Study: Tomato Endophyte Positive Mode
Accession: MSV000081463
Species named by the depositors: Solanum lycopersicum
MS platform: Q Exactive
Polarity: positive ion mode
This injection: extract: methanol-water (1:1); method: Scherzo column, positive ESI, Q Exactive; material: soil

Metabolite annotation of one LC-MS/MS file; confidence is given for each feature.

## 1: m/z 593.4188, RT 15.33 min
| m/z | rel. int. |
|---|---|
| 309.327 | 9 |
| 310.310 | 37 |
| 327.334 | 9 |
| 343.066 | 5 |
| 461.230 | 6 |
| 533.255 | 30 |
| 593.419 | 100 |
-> No annotation.

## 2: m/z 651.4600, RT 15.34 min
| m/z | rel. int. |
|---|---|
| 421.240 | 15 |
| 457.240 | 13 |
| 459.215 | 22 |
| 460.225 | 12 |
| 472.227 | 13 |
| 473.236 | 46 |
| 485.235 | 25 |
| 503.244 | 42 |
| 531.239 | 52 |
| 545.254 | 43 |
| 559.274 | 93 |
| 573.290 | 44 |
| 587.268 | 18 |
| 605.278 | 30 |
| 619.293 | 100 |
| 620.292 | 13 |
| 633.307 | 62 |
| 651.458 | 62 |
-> Unassigned.

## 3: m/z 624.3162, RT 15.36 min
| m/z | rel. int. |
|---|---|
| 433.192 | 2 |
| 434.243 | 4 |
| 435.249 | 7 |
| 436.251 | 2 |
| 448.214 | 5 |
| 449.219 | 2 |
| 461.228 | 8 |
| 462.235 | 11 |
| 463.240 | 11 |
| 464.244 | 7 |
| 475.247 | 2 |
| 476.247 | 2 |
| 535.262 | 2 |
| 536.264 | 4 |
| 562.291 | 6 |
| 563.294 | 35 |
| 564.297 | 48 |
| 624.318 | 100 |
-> Unassigned.

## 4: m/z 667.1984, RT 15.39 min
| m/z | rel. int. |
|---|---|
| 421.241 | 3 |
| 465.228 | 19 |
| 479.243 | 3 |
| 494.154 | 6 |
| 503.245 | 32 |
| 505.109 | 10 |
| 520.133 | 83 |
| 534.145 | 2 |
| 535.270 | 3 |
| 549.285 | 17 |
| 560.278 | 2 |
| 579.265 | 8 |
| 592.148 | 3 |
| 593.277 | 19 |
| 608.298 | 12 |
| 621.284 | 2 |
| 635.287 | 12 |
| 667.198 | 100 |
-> Unassigned.

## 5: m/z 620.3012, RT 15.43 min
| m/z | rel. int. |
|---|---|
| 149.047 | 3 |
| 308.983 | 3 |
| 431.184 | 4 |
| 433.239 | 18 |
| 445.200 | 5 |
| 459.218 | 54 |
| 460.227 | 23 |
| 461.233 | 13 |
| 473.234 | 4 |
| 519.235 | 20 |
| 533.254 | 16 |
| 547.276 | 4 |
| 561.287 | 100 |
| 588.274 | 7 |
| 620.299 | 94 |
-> Unassigned.

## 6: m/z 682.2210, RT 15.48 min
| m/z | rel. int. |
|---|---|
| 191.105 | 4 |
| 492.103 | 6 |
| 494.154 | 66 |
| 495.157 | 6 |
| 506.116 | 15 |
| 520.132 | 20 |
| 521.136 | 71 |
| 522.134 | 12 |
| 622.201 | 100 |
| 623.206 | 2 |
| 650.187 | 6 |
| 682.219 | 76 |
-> No annotation.

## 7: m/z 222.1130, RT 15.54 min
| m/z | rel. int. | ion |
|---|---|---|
| 91.054 | 36 | C7H7+ |
| 107.049 | 6 | C7H7O+ |
| 118.041 | 12 | C8H6O+• |
| 119.049 | 68 | C8H7O+ |
| 135.044 | 35 | C8H7O2+ |
| 163.039 | 17 | C9H7O3+ |
| 178.123 | 51 | C11H16NO+ |
| 222.113 | 100 | C12H16NO3+ precursor |
-> The ion is C12H16NO3+.

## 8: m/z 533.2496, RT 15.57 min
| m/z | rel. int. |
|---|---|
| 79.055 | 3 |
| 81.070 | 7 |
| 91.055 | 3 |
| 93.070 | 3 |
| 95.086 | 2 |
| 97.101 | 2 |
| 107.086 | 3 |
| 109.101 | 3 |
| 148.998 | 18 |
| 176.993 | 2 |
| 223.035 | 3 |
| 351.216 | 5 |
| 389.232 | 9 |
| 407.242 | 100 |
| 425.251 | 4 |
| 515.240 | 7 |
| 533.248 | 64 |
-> Unknown.
